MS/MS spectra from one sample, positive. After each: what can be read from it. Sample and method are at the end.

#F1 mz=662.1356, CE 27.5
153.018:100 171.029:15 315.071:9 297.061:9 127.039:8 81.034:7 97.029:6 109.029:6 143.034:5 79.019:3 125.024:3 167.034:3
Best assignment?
Likely formula C29H24O17 ([M+NH4]+, ion C29H28NO17+). Class: Tannins. Confidence 1.00.
Chance of each structure for C29H24O17 [M+NH4]+: COc1c(O)cc2c(=O)oc3c(OC)c(OC4OC(COC(=O)c5cc(O)c(O)c(O)c5)C(O)C(O)C4O)cc4c(=O)oc1c2c34, p=0.48; none of these, p=0.52
Fragment ions: 315.071 C13H15O9+; 297.061 C13H13O8+; 171.029 C7H7O5+; 153.018 C7H5O4+; 143.034 C6H7O4+; 127.039 C6H7O3+; 109.029 C6H5O2+; 97.029 C5H5O2+; 81.034 C5H5O+

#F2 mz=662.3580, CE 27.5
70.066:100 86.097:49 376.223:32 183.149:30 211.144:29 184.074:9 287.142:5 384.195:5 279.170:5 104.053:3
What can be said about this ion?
Not annotated.

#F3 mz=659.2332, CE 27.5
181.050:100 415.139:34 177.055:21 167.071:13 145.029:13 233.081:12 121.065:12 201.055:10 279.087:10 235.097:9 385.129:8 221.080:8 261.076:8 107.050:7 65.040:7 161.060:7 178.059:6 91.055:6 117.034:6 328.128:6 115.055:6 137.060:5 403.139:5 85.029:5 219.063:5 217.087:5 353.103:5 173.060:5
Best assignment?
Likely formula C33H38O14 ([M+H]+, ion C33H39O14+). Class: Furanoid lignans. Confidence 0.93.
Fragment ions: 415.139 C22H23O8+; 403.139 C21H23O8+; 385.129 C21H21O7+; 353.103 C20H17O6+; 279.087 C14H15O6+; 261.076 C14H13O5+; 235.097 C13H15O4+; 233.081 C13H13O4+; 221.080 C12H13O4+; 217.087 C13H13O3+; 201.055 C12H9O3+; 181.050 C9H9O4+; 177.055 C10H9O3+; 173.060 C11H9O2+; 167.071 C9H11O3+; 161.060 C10H9O2+; 145.029 C9H5O2+; 137.060 C8H9O2+; 121.065 C8H9O+; 117.034 C8H5O+; 115.055 C9H7+; 107.050 C7H7O+; 91.055 C7H7+; 85.029 C4H5O2+; 65.040 C5H5+

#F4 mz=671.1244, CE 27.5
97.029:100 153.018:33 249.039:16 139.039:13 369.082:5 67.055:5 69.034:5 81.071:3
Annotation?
Level 4: C31H26O17 | [M+H]+.
Fragment ions: 369.082 C16H17O10+; 249.039 C12H9O6+; 153.018 C7H5O4+; 139.039 C7H7O3+; 97.029 C5H5O2+; 69.034 C4H5O+; 67.055 C5H7+

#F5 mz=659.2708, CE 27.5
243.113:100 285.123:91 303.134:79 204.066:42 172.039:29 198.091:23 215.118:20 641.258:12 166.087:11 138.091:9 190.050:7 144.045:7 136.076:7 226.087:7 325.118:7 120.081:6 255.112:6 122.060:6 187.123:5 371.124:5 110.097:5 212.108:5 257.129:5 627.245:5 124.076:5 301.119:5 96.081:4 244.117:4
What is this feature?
Likely formula C35H38N4O9 ([M+H]+, ion C35H39N4O9+). Confidence 0.93.
Chance of each structure for C35H38N4O9 [M+H]+: COC(=O)C1C(=O)c2c([nH]c(Cc3[nH]c(C=O)c(C)c3CCO)c2C)C1c1[nH]c(C=C2NC(=O)C(C3CO3)=C2C)c(C)c1CCC(=O)O (in silico), p=0.10; none of these, p=0.90
Fragment ions: 627.245 C34H35N4O8+; 371.124 C19H19N2O6+; 325.118 C18H17N2O4+; 303.134 C16H19N2O4+; 301.119 C16H17N2O4+; 285.123 C16H17N2O3+; 257.129 C15H17N2O2+; 243.113 C14H15N2O2+; 226.087 C14H12NO2+; 215.118 C13H15N2O+; 212.108 C14H14NO+; 204.066 C11H10NO3+; 198.091 C13H12NO+; 190.050 C10H8NO3+; 187.123 C12H15N2+; 172.039 C10H6NO2+; 166.087 C9H12NO2+; 144.045 C9H6NO+; 138.091 C8H12NO+; 136.076 C8H10NO+; 124.076 C7H10NO+; 122.060 C7H8NO+; 120.081 C8H10N+; 110.097 C7H12N+; 96.081 C6H10N+

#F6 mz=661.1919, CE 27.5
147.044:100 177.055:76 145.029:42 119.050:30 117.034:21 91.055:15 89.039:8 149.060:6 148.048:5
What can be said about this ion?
The ion is C35H33O13+. Confidence 0.98.
Fragment ions: 177.055 C10H9O3+; 149.060 C9H9O2+; 147.044 C9H7O2+; 145.029 C9H5O2+; 119.050 C8H7O+; 117.034 C8H5O+; 91.055 C7H7+; 89.039 C7H5+

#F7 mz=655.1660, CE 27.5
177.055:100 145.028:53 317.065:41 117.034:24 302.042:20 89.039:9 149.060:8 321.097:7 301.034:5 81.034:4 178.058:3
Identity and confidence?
The ion is C32H31O15+. Class: Flavonoids. Confidence 1.00.
Fragment ions: 321.097 C16H17O7+; 317.065 C16H13O7+; 302.042 C15H10O7+•; 301.034 C15H9O7+; 177.055 C10H9O3+; 149.060 C9H9O2+; 145.028 C9H5O2+; 117.034 C8H5O+; 89.039 C7H5+; 81.034 C5H5O+

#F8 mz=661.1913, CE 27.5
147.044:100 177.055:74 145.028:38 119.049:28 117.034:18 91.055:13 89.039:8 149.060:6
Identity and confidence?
The ion is C35H33O13+. Confidence 0.98.
Fragment ions: 177.055 C10H9O3+; 149.060 C9H9O2+; 147.044 C9H7O2+; 145.028 C9H5O2+; 119.049 C8H7O+; 117.034 C8H5O+; 91.055 C7H7+; 89.039 C7H5+

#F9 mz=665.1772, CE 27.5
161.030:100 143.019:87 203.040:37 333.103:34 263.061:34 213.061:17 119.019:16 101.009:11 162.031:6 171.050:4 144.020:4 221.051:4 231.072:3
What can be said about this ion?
Unassigned.

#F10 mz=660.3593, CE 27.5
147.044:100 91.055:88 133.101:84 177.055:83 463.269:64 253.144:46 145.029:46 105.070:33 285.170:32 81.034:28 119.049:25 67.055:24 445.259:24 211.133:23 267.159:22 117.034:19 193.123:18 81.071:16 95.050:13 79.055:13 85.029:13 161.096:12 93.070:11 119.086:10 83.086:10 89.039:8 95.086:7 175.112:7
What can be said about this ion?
Likely formula C32H50O13 ([M+NH4]+, ion C32H54NO13+). Confidence 0.95.
Fragment ions: 463.269 C26H39O7+; 285.170 C15H25O5+; 267.159 C15H23O4+; 253.144 C14H21O4+; 211.133 C12H19O3+; 193.123 C12H17O2+; 177.055 C10H9O3+; 175.112 C12H15O+; 161.096 C11H13O+; 147.044 C9H7O2+; 145.029 C9H5O2+; 133.101 C10H13+; 119.086 C9H11+; 119.049 C8H7O+; 117.034 C8H5O+; 105.070 C8H9+; 95.086 C7H11+; 95.050 C6H7O+; 93.070 C7H9+; 91.055 C7H7+; 89.039 C7H5+; 85.029 C4H5O2+; 83.086 C6H11+; 81.071 C6H9+; 81.034 C5H5O+; 79.055 C6H7+; 67.055 C5H7+

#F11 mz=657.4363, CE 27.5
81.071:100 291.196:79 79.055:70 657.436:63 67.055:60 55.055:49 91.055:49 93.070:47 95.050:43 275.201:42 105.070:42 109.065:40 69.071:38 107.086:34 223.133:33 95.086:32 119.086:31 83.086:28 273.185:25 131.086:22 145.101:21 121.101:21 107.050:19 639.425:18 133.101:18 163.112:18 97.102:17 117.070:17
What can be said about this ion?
The ion is C39H61O8+. Confidence 0.93.
Fragment ions: 657.436 C39H61O8+ (precursor); 639.425 C39H59O7+; 291.196 C18H27O3+; 275.201 C18H27O2+; 273.185 C18H25O2+; 223.133 C13H19O3+; 163.112 C11H15O+; 145.101 C11H13+; 133.101 C10H13+; 131.086 C10H11+; 121.101 C9H13+; 119.086 C9H11+; 117.070 C9H9+; 109.065 C7H9O+; 107.086 C8H11+; 107.050 C7H7O+; 105.070 C8H9+; 97.102 C7H13+; 95.086 C7H11+; 95.050 C6H7O+; 93.070 C7H9+; 91.055 C7H7+; 83.086 C6H11+; 81.071 C6H9+; 79.055 C6H7+; 69.071 C5H9+; 67.055 C5H7+; 55.055 C4H7+

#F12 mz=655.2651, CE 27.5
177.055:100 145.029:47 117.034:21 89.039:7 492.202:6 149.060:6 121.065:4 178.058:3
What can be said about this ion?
Likely formula C37H38N2O9 ([M+H]+, ion C37H39N2O9+). Confidence 0.99.
Fragment ions: 492.202 C28H30NO7+; 177.055 C10H9O3+; 149.060 C9H9O2+; 145.029 C9H5O2+; 121.065 C8H9O+; 117.034 C8H5O+; 89.039 C7H5+

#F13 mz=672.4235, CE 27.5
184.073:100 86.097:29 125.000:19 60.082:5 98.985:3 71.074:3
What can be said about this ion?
The ion is C35H63NO9P+. Confidence 0.96.
Fragment ions: 184.073 C5H15NO4P+; 125.000 C2H6O4P+; 86.097 C5H12N+; 60.082 C3H10N+

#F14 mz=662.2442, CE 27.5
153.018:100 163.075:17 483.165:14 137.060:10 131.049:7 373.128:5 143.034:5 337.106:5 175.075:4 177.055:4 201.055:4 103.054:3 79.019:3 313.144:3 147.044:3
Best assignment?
Likely formula C32H36O14 ([M+NH4]+, ion C32H40NO14+). Confidence 0.98.
Fragment ions: 483.165 C26H27O9+; 373.128 C20H21O7+; 175.075 C11H11O2+; 163.075 C10H11O2+; 153.018 C7H5O4+; 143.034 C6H7O4+; 137.060 C8H9O2+; 131.049 C9H7O+

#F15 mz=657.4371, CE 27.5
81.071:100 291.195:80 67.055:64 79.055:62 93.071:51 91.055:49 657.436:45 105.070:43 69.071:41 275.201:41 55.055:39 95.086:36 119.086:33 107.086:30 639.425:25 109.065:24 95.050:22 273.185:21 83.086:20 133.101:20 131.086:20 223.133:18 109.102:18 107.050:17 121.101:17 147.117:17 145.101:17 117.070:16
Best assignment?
The ion is C39H61O8+. Confidence 0.93.
Fragment ions: 657.436 C39H61O8+ (precursor); 639.425 C39H59O7+; 291.195 C18H27O3+; 275.201 C18H27O2+; 273.185 C18H25O2+; 223.133 C13H19O3+; 147.117 C11H15+; 145.101 C11H13+; 133.101 C10H13+; 131.086 C10H11+; 121.101 C9H13+; 119.086 C9H11+; 117.070 C9H9+; 109.102 C8H13+; 109.065 C7H9O+; 107.086 C8H11+; 107.050 C7H7O+; 105.070 C8H9+; 95.086 C7H11+; 95.050 C6H7O+; 93.071 C7H9+; 91.055 C7H7+; 83.086 C6H11+; 81.071 C6H9+; 79.055 C6H7+; 69.071 C5H9+; 67.055 C5H7+; 55.055 C4H7+

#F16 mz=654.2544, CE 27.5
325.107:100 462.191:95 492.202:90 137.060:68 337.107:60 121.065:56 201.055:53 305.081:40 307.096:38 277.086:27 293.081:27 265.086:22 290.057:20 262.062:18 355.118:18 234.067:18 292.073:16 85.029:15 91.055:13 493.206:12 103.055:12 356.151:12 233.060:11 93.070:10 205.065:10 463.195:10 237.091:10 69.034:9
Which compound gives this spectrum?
Likely formula C34H39NO12 ([M+H]+, ion C34H40NO12+). Confidence 0.97.
Fragment ions: 492.202 C28H30NO7+; 462.191 C27H28NO6+; 356.151 C20H22NO5+; 355.118 C20H19O6+; 337.107 C20H17O5+; 325.107 C19H17O5+; 307.096 C19H15O4+; 305.081 C19H13O4+; 293.081 C18H13O4+; 292.073 C18H12O4+•; 290.057 C18H10O4+•; 277.086 C18H13O3+; 265.086 C17H13O3+; 262.062 C17H10O3+•; 237.091 C16H13O2+; 234.067 C16H10O2+•; 233.060 C16H9O2+; 205.065 C15H9O+; 201.055 C12H9O3+; 137.060 C8H9O2+; 121.065 C8H9O+; 103.055 C8H7+; 93.070 C7H9+; 91.055 C7H7+; 85.029 C4H5O2+; 69.034 C4H5O+

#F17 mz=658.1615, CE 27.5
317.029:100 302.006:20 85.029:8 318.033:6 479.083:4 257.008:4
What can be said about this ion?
Likely formula C27H28O18 ([M+NH4]+, ion C27H32NO18+). Confidence 0.99.
Fragment ions: 479.083 C21H19O13+; 317.029 C15H9O8+; 85.029 C4H5O2+

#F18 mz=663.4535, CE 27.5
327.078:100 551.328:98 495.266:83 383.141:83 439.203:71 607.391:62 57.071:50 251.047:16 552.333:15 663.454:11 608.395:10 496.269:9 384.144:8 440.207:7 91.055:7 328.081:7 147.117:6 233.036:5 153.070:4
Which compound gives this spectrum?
C42H63O4P, [M+H]+: Tris(2,4-di-tert-butylphenyl)phosphate or an isomer (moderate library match). c1(OP(=O)(Oc2ccc(C(C)(C)C)cc2C(C)(C)C)Oc2ccc(C(C)(C)C)cc2C(C)(C)C)ccc(C(C)(C)C)cc1C(C)(C)C. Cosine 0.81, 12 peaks.
Fragment ions: 663.454 C42H64O4P+ (precursor); 607.391 C38H56O4P+; 551.328 C34H48O4P+; 495.266 C30H40O4P+; 439.203 C26H32O4P+; 383.141 C22H24O4P+; 327.078 C18H16O4P+

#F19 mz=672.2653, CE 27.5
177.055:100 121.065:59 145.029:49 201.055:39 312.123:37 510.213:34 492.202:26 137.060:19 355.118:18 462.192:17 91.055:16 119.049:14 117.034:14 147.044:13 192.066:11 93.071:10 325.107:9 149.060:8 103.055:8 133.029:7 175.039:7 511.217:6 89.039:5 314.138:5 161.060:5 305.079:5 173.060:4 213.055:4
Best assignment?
Likely formula C34H41NO13 ([M+H]+, ion C34H42NO13+). Confidence 0.98.
Fragment ions: 510.213 C28H32NO8+; 492.202 C28H30NO7+; 462.192 C27H28NO6+; 355.118 C20H19O6+; 325.107 C19H17O5+; 314.138 C18H20NO4+; 312.123 C18H18NO4+; 213.055 C13H9O3+; 201.055 C12H9O3+; 192.066 C10H10NO3+; 177.055 C10H9O3+; 175.039 C10H7O3+; 173.060 C11H9O2+; 161.060 C10H9O2+; 149.060 C9H9O2+; 147.044 C9H7O2+; 145.029 C9H5O2+; 137.060 C8H9O2+; 133.029 C8H5O2+; 121.065 C8H9O+; 119.049 C8H7O+; 117.034 C8H5O+; 103.055 C8H7+; 93.071 C7H9+; 91.055 C7H7+; 89.039 C7H5+

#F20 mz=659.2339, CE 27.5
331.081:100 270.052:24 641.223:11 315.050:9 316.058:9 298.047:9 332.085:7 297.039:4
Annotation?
Likely formula C33H38O14 ([M+H]+, ion C33H39O14+). Confidence 0.98.
Chance of each structure for C33H38O14 [M+H]+: COc1cc(-c2cc(=O)c3c(O)cc(OC4OC(COC(=O)C5=CCC(C(C)(C)O)CC5)C(O)C(O)C4O)cc3o2)cc(OC)c1O (in silico), p=0.19; none of these, p=0.81
Fragment ions: 641.223 C33H37O13+; 331.081 C17H15O7+; 315.050 C16H11O7+; 297.039 C16H9O6+; 270.052 C15H10O5+•

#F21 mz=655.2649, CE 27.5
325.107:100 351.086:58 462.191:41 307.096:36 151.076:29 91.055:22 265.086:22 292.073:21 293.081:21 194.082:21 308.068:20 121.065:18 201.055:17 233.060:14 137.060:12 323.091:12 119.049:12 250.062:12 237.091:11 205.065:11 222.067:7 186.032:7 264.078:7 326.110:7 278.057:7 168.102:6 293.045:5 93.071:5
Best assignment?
Likely formula C37H38N2O9 ([M+H]+, ion C37H39N2O9+). Confidence 1.00.
Chance of each structure for C37H38N2O9 [M+H]+: COc1cc(CCNC(=O)C=Cc2cc(OC)c3c(c2)C(C(=O)NCCc2ccc(O)cc2)C(c2ccc(O)c(OC)c2)O3)ccc1O (in silico), p=0.06; COc1cc(CCNC(=O)C2c3cc(C=CC(=O)NCCc4ccc(O)cc4)cc(OC)c3OC2c2ccc(O)c(OC)c2)ccc1O (in silico), p=0.04; none of these, p=0.90
Fragment ions: 462.191 C27H28NO6+; 351.086 C20H15O6+; 325.107 C19H17O5+; 323.091 C19H15O5+; 308.068 C18H12O5+•; 307.096 C19H15O4+; 293.081 C18H13O4+; 293.045 C17H9O5+; 292.073 C18H12O4+•; 265.086 C17H13O3+; 250.062 C16H10O3+•; 237.091 C16H13O2+; 233.060 C16H9O2+; 205.065 C15H9O+; 201.055 C12H9O3+; 194.082 C10H12NO3+; 168.102 C9H14NO2+; 151.076 C9H11O2+; 137.060 C8H9O2+; 121.065 C8H9O+; 119.049 C8H7O+; 93.071 C7H9+; 91.055 C7H7+

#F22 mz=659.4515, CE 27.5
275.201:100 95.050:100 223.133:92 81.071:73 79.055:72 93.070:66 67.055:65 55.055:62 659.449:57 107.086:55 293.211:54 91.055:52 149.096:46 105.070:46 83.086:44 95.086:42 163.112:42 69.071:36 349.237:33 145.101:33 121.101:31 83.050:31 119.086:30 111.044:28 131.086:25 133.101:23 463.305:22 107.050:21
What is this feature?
Tentative composition C39H63O8+. Confidence 0.59.
Fragment ions: 659.449 C39H63O8+ (precursor); 463.305 C27H43O6+; 349.237 C21H33O4+; 293.211 C18H29O3+; 275.201 C18H27O2+; 223.133 C13H19O3+; 163.112 C11H15O+; 149.096 C10H13O+; 145.101 C11H13+; 133.101 C10H13+; 131.086 C10H11+; 121.101 C9H13+; 119.086 C9H11+; 111.044 C6H7O2+; 107.086 C8H11+; 107.050 C7H7O+; 105.070 C8H9+; 95.086 C7H11+; 95.050 C6H7O+; 93.070 C7H9+; 91.055 C7H7+; 83.086 C6H11+; 83.050 C5H7O+; 81.071 C6H9+; 79.055 C6H7+; 69.071 C5H9+; 67.055 C5H7+; 55.055 C4H7+

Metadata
Study organism: Persicaria chinensis
Mass spectrometer: Q Exactive
Project: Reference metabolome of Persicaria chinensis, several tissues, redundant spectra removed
